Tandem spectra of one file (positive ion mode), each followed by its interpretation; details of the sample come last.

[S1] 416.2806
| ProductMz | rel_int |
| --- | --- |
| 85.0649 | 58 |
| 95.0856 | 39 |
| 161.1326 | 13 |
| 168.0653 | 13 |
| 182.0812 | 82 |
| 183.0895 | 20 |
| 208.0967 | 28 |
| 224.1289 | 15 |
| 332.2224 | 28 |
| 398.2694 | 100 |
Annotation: The precursor loses H2O (water) to 398.2694. Level 3: C25H37NO4 | [M+H]+ | Piericidin-A1-CD or isomer | c1(CC=C(C)CC=CC(C)=CC(C)C(O)C(C)=CC)[nH]c(OC)c(OC)c(=O)c1C. Elutes at 353 s.

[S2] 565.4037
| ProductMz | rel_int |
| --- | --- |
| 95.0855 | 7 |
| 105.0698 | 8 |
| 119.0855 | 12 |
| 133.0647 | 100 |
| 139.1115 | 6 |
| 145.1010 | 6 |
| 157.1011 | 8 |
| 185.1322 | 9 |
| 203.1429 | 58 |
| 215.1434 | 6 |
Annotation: Fragments: 203.1429 C14H19O+, 185.1322 C14H17+, 133.0647 C9H9O+, 119.0855 C9H11+. Neutral formula C40H52O2 ([M+H]+); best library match Canthaxanthin (Euglenanone), SMILES CC(C=CC=C(C)C=CC1=C(C)C(=O)CCC1(C)C)=CC=CC=C(C)C=CC=C(C)C=CC1=C(C)C(=O)CCC1(C)C. Elutes at 598 s.

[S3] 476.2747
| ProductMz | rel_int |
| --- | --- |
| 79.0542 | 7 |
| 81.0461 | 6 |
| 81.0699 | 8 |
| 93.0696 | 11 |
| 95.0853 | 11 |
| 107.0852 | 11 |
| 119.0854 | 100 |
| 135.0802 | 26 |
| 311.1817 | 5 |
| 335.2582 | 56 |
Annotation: Peaks explained: 335.2582 C21H35O3+, 135.0802 C9H11O+, 119.0854 C9H11+, 95.0853 C7H11+. Lipid: LPE 18:3 (C23H42NO7P, [M+H]+). Elutes at 266 s.

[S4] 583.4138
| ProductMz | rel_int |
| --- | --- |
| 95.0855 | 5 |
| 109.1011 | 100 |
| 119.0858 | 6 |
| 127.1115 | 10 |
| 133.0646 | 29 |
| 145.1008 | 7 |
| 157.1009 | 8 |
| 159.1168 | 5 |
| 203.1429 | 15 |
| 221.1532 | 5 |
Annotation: Fragment formulas: 133.0646 C9H9O+, 109.1011 C8H13+. The ion is C40H55O3+. Class: Prenol lipids. Elutes at 540 s.

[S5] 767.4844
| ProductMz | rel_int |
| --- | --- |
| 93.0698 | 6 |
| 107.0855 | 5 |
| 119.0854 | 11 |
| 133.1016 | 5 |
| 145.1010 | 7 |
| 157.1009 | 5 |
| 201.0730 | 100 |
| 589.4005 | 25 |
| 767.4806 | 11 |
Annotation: C47H68NaO7+; most likely C47H68O7 as [M+Na]+. No structure assigned. Class: Prenol lipids. Elutes at 447 s.

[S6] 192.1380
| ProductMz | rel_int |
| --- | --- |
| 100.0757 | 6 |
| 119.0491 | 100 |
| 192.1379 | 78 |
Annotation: Fragment formulas: 119.0491 C8H7O+, 100.0757 C5H10NO+. The ion is C12H18NO+. Class: Benzene and substituted derivatives. Elutes at 697 s.

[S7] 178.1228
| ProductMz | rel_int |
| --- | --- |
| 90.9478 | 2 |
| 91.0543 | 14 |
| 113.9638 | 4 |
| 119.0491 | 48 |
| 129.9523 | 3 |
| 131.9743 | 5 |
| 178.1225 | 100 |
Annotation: Fragments: 119.0491 C8H7O+, 91.0543 C7H7+. The ion is C11H16NO+. Elutes at 879 s.
Structure candidates for C11H16NO [M]+, most likely first: trimethyl(phenacyl)azanium, C[N+](C)(C)CC(=O)c1ccccc1 (0.51) | none of these (0.49)

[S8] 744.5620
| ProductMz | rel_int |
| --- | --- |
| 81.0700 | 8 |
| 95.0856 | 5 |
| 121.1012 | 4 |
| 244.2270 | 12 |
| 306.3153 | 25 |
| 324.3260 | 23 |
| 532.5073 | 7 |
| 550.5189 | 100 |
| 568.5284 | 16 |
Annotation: Peaks explained: 550.5189 C35H68NO3+, 324.3260 C21H42NO+, 306.3153 C21H40N+. C41H78NO10+; most likely C41H77NO10 as [M+H]+. No structure assigned. Class: Sphingolipids. Elutes at 575 s.
Structure candidates for C41H77NO10 [M+H]+, most likely first: CCCCCCCCCCCCC(O)C(=O)NC(COC1OC(C(=O)O)C(O)C(O)C1O)C(O)CCCCCCCCCC1CC1CCCCCC (0.50) | none of these (0.50)

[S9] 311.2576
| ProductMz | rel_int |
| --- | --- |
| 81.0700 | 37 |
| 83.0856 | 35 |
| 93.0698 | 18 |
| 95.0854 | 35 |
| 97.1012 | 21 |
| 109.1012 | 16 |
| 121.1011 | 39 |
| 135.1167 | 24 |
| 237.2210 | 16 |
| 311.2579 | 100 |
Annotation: Main product ions: 135.1167 C10H15+, 121.1011 C9H13+, 97.1012 C7H13+, 95.0854 C7H11+, 83.0856 C6H11+, 81.0700 C6H9+. The ion is C19H35O3+. Class: Glycerolipids. Elutes at 293 s.

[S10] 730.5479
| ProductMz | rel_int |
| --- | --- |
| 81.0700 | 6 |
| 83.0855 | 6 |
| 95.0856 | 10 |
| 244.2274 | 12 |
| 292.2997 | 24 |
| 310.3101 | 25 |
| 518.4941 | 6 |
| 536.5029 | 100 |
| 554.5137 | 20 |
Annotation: Fragments: 554.5137 C34H68NO4+, 536.5029 C34H66NO3+, 310.3101 C20H40NO+, 292.2997 C20H38N+, 244.2274 C14H30NO2+, 95.0856 C7H11+. C40H76NO10+; most likely C40H75NO10 as [M+H]+. No structure assigned. Class: Sphingolipids. Elutes at 533 s.
Structure candidates for C40H75NO10 [M+H]+, most likely first: CCCCCCC=CCCCCCCCCCC(O)C(COC1OC(C(=O)O)C(O)C(O)C1O)NC(=O)C(O)CCCCCCCCCCCC (0.45) | none of these (0.55)

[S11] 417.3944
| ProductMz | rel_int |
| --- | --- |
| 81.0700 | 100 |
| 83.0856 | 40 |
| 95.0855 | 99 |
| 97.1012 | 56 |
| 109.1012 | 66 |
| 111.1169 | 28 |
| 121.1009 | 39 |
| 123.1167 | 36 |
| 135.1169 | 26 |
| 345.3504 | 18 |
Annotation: Assigned ions: 121.1009 C9H13+, 109.1012 C8H13+, 97.1012 C7H13+, 95.0855 C7H11+, 83.0856 C6H11+, 81.0700 C6H9+. C25H53O4+; most likely C25H52O4 as [M+H]+. No structure assigned. Class: Fatty Acyls. Elutes at 389 s.

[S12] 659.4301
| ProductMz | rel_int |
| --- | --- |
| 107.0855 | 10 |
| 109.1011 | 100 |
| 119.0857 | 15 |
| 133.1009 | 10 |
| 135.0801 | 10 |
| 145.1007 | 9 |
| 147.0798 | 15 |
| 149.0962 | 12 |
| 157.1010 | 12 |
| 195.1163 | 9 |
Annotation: Fragments: 147.0798 C10H11O+, 119.0857 C9H11+, 109.1011 C8H13+. Level 2: Fucoxanthin | C42H58O6 | [M+H]+ | CC(=O)OC1CC(C)(C)C(=C=CC(C)=CC=CC(C)=CC=CC=C(C)C=CC=C(C)C(=O)CC23OC2(C)CC(O)CC3(C)C)C(C)(O)C1. (Prenol lipids). Elutes at 468 s.

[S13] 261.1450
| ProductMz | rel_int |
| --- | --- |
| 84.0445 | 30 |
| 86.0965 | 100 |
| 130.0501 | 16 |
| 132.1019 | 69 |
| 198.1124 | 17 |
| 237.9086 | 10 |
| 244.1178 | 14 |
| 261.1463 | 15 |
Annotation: Assigned ions: 198.1124 C10H16NO3+, 132.1019 C6H14NO2+, 86.0965 C5H12N+, 84.0445 C4H6NO+. C11H20N2O5, seen as [M+H]+. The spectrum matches gamma-Glutamylleucine, CC(C)CC(NC(=O)CCC(N)C(=O)O)C(=O)O (MSI level 2). Regioisomers cannot be ruled out by MS2. Class: Organic acids and derivatives / Carboxylic acids and derivatives. Elutes at 61 s.

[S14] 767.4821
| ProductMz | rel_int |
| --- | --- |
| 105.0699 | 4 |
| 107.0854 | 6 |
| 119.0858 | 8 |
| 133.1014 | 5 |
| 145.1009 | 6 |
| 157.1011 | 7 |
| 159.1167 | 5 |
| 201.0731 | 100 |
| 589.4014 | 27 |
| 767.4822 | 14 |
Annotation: Peaks explained: 589.4014 C40H54NaO2+, 201.0731 C7H14NaO5+, 157.1011 C12H13+, 119.0858 C9H11+. C47H68NaO7+; most likely C47H68O7 as [M+Na]+. No structure assigned. Class: Prenol lipids. Elutes at 454 s.

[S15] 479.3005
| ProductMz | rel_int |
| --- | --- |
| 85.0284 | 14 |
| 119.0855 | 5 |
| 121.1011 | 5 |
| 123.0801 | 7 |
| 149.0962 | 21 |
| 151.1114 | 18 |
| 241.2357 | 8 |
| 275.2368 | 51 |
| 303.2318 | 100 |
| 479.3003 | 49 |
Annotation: Assigned ions: 303.2318 C20H31O2+, 275.2368 C19H31O+, 151.1114 C10H15O+, 149.0962 C10H13O+, 123.0801 C8H11O+, 85.0284 C4H5O2+. The ion is C27H43O7+. Elutes at 303 s.

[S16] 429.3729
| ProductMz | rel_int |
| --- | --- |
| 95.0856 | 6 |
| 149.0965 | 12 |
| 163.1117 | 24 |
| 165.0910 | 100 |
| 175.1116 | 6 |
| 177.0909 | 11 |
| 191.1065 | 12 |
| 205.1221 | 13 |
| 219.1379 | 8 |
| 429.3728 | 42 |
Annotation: The ion is C29H49O2+. Class: Prenol lipids. Elutes at 618 s.

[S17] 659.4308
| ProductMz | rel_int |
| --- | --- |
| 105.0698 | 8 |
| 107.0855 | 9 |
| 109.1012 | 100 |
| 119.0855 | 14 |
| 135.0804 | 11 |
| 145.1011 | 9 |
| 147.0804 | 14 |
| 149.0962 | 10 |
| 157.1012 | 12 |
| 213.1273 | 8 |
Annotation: Peaks explained: 157.1012 C12H13+, 147.0804 C10H11O+, 119.0855 C9H11+, 109.1012 C8H13+. C42H58O6, seen as [M+H]+. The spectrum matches Fucoxanthin, CC(=O)OC1CC(C)(C)C(=C=CC(C)=CC=CC(C)=CC=CC=C(C)C=CC=C(C)C(=O)CC23OC2(C)CC(O)CC3(C)C)C(C)(O)C1 (MSI level 2). Elutes at 420 s.

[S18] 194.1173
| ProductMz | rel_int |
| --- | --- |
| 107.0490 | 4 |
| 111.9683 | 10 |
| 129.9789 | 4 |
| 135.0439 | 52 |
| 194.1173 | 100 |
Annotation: The ion is C11H16NO2+. Elutes at 830 s.
Structure candidates for C11H16NO2 [M]+, most likely first: (4-carboxyphenyl)methyl-trimethylazanium, C[N+](C)(C)Cc1ccc(C(=O)O)cc1 (0.37) | none of these (0.63)

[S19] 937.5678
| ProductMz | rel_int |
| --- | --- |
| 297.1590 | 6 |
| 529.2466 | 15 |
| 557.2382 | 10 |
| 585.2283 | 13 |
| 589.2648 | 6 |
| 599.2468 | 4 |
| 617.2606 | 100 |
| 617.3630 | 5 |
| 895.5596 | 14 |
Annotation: Unknown. Elutes at 651 s.

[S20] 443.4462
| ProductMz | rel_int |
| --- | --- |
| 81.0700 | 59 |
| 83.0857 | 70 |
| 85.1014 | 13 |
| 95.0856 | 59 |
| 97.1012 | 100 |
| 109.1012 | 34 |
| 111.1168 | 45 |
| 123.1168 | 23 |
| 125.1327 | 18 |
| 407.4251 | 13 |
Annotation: Fragment formulas: 97.1012 C7H13+, 83.0857 C6H11+, 81.0700 C6H9+. C28H59O3+; most likely C28H58O3 as [M+H]+. No structure assigned. Elutes at 428 s.
Structure candidates for C28H58O3 [M+H]+, most likely first: octacosane-1,10,28-triol, OCCCCCCCCCCCCCCCCCCC(O)CCCCCCCCCO (0.17) | octacosane-1,3,27-triol, CC(O)CCCCCCCCCCCCCCCCCCCCCCCC(O)CCO (0.06) | none of these (0.77)

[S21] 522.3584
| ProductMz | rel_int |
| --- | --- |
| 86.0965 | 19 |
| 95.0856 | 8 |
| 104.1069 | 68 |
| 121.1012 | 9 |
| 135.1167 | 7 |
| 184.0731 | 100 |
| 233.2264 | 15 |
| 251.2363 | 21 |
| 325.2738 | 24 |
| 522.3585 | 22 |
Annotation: Peaks explained: 325.2738 C20H37O3+, 184.0731 C5H15NO4P+, 104.1069 C5H14NO+. The ion is C26H53NO7P+. Class: Glycerophospholipids. Elutes at 303 s.

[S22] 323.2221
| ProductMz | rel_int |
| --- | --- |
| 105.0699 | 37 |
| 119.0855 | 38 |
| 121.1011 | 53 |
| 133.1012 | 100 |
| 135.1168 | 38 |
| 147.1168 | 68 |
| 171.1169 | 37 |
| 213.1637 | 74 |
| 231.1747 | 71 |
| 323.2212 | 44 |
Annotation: Assigned ions: 231.1747 C16H23O+, 213.1637 C16H21+, 147.1168 C11H15+, 133.1012 C10H13+, 121.1011 C9H13+, 119.0855 C9H11+. The ion is C19H31O4+. Elutes at 248 s.

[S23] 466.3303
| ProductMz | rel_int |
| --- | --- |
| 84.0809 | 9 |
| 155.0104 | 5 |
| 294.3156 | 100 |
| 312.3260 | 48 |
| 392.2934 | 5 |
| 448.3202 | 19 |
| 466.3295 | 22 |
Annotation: Fragments: 448.3202 C23H47NO5P+, 312.3260 C20H42NO+, 294.3156 C20H40N+, 84.0809 C5H10N+. C23H49NO6P+; most likely C23H48NO6P as [M+H]+. No structure assigned. Class: Glycerophospholipids. Elutes at 338 s.

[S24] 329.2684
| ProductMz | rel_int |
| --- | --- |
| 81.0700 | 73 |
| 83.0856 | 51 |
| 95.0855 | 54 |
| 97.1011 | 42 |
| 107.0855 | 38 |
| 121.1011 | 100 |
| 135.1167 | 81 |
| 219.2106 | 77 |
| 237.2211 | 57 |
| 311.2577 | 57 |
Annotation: Assigned ions: 311.2577 C19H35O3+, 237.2211 C16H29O+, 219.2106 C16H27+, 135.1167 C10H15+, 121.1011 C9H13+, 81.0700 C6H9+. The ion is C19H37O4+. Elutes at 287 s.

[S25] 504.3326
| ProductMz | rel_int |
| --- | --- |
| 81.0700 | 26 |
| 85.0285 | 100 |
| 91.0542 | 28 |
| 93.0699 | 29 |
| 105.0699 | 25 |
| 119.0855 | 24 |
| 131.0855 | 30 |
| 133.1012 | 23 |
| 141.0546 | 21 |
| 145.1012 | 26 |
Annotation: The ion is C29H46NO6+. Elutes at 378 s.

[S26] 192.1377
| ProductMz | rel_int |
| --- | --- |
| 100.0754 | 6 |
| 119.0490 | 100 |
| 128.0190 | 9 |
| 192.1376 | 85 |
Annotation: Fragment formulas: 119.0490 C8H7O+, 100.0754 C5H10NO+. The ion is C12H18NO+. Class: Benzene and substituted derivatives. Elutes at 703 s.

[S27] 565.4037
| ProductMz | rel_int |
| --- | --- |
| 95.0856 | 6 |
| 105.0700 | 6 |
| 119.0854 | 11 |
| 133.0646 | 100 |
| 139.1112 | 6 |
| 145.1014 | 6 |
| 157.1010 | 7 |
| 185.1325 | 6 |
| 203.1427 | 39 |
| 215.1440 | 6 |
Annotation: Fragments: 203.1427 C14H19O+, 185.1325 C14H17+, 157.1010 C12H13+, 133.0646 C9H9O+, 119.0854 C9H11+, 95.0856 C7H11+. [M+H]+ of Canthaxanthin (Euglenanone) (C40H52O2); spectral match. CC(C=CC=C(C)C=CC1=C(C)C(=O)CCC1(C)C)=CC=CC=C(C)C=CC=C(C)C=CC1=C(C)C(=O)CCC1(C)C. Belongs to Lipids and lipid-like molecules > Prenol lipids. Elutes at 593 s.

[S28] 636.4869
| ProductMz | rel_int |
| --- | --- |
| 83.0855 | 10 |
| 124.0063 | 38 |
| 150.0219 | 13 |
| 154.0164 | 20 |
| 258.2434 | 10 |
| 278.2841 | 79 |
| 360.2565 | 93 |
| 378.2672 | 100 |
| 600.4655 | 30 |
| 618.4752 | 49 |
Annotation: Fragments: 618.4752 C34H68NO6S+, 378.2672 C19H40NO4S+, 360.2565 C19H38NO3S+, 278.2841 C19H36N+. C34H70NO7S+; most likely C34H69NO7S as [M+H]+. No structure assigned. Elutes at 596 s.

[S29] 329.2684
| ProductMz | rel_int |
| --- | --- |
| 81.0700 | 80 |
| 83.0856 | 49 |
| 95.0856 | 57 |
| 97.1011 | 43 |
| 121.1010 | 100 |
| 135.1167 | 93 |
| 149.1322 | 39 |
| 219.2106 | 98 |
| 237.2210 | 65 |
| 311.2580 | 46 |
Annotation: Fragments: 219.2106 C16H27+, 135.1167 C10H15+, 121.1010 C9H13+. The ion is C19H37O4+. Class: Glycerolipids. Elutes at 271 s.

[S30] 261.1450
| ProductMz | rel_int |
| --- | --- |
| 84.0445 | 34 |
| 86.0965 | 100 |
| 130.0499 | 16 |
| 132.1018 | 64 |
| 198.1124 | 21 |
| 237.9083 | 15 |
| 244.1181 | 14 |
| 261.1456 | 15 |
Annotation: Putatively gamma-Glutamylleucine (C11H20N2O5, [M+H]+): CC(C)CC(NC(=O)CCC(N)C(=O)O)C(=O)O Stereochemistry is not determined. (Organic acids and derivatives > Carboxylic acids and derivatives). Elutes at 56 s.

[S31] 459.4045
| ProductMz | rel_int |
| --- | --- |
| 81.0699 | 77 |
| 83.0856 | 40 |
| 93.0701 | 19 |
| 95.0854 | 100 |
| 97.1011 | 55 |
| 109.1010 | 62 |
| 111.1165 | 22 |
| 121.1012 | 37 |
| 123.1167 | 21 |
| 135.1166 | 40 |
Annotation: Assigned ions: 109.1010 C8H13+, 95.0854 C7H11+, 81.0699 C6H9+. C27H55O5+; most likely C27H54O5 as [M+H]+. No structure assigned. Elutes at 478 s.

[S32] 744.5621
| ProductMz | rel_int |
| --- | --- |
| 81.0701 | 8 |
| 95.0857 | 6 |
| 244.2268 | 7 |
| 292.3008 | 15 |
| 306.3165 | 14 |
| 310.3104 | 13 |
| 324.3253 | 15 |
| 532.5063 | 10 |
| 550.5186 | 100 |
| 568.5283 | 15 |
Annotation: Peaks explained: 568.5283 C35H70NO4+, 550.5186 C35H68NO3+, 324.3253 C21H42NO+, 310.3104 C20H40NO+, 306.3165 C21H40N+, 292.3008 C20H38N+. C41H78NO10+; most likely C41H77NO10 as [M+H]+. No structure assigned. Class: Sphingolipids. Elutes at 564 s.
Structure candidates for C41H77NO10 [M+H]+, most likely first: CCCCCCCCCCCCC(O)C(=O)NC(COC1OC(C(=O)O)C(O)C(O)C1O)C(O)CCCCCCCCCC1CC1CCCCCC (0.50) | none of these (0.50)

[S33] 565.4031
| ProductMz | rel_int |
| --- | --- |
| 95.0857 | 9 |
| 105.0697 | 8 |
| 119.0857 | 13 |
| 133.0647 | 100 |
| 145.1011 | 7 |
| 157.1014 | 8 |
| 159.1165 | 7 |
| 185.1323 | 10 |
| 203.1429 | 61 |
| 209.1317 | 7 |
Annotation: Fragments: 203.1429 C14H19O+, 133.0647 C9H9O+, 119.0857 C9H11+. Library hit: Canthaxanthin (Euglenanone); C40H52O2; [M+H]+; CC(C=CC=C(C)C=CC1=C(C)C(=O)CCC1(C)C)=CC=CC=C(C)C=CC=C(C)C=CC1=C(C)C(=O)CCC1(C)C. Elutes at 604 s.

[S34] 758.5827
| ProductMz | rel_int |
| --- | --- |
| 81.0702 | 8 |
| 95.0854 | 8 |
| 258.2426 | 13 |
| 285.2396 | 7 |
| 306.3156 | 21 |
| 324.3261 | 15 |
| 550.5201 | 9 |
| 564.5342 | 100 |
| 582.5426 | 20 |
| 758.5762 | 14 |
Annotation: Assigned ions: 324.3261 C21H42NO+, 306.3156 C21H40N+, 258.2426 C15H32NO2+. Formula only (level 4): C41H72FN9O3, [M+H]+. Elutes at 592 s.

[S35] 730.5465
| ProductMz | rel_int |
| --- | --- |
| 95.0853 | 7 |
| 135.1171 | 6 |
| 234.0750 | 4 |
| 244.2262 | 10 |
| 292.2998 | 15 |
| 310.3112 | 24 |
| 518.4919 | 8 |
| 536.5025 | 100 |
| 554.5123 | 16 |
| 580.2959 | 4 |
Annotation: C40H76NO10+; most likely C40H75NO10 as [M+H]+. No structure assigned. Class: Sphingolipids. Elutes at 541 s.
Structure candidates for C40H75NO10 [M+H]+, most likely first: CCCCCCC=CCCCCCCCCCC(O)C(COC1OC(C(=O)O)C(O)C(O)C1O)NC(=O)C(O)CCCCCCCCCCCC (0.45) | none of these (0.55)

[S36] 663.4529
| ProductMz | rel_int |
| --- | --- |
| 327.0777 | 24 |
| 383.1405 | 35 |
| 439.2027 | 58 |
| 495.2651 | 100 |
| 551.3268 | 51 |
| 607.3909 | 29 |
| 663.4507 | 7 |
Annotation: Assigned ions: 551.3268 C34H48O4P+, 495.2651 C30H40O4P+, 439.2027 C26H32O4P+, 383.1405 C22H24O4P+. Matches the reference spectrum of Tris(2,4-di-tert-butylphenyl)phosphate. Formula C42H63O4P, ion [M+H]+, structure CC(C)(C)c1ccc(OP(=O)(Oc2ccc(C(C)(C)C)cc2C(C)(C)C)Oc2ccc(C(C)(C)C)cc2C(C)(C)C)c(C(C)(C)C)c1. (Organic phosphoric acids and derivatives). Elutes at 705 s.

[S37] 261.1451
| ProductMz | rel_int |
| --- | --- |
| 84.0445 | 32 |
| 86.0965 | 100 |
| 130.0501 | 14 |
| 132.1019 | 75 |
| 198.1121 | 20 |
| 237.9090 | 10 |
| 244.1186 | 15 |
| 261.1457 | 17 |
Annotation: Fragments: 244.1186 C11H18NO5+, 198.1121 C10H16NO3+, 132.1019 C6H14NO2+, 130.0501 C5H8NO3+, 86.0965 C5H12N+, 84.0445 C4H6NO+. Neutral formula C11H20N2O5 ([M+H]+); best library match gamma-Glutamylleucine, SMILES CC(C)CC(NC(=O)CCC(N)C(=O)O)C(=O)O. A positional isomer or stereoisomer could give the same spectrum. Compound class: Organic acids and derivatives / Carboxylic acids and derivatives. Elutes at 66 s.

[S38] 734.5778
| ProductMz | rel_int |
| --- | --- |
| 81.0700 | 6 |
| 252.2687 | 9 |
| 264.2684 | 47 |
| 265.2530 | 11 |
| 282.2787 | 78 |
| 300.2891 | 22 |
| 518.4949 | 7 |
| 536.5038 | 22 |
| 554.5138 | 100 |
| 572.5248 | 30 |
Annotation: Fragment formulas: 554.5138 C34H68NO4+, 282.2787 C18H36NO+. C40H80NO10+; most likely C40H79NO10 as [M+H]+. No structure assigned. Class: Sphingolipids. Elutes at 562 s.

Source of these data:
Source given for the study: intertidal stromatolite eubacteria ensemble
Acquired on: Q Exactive
Preparation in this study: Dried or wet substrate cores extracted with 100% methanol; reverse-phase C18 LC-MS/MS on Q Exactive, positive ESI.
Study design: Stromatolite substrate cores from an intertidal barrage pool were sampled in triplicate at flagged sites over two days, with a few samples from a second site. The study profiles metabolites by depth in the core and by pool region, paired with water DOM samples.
Core depth: middle
Setting: Lower of pool
Material: stromatolite substrate core
Method: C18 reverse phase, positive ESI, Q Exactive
Extract: methanol (100%)
Time: day 1
Data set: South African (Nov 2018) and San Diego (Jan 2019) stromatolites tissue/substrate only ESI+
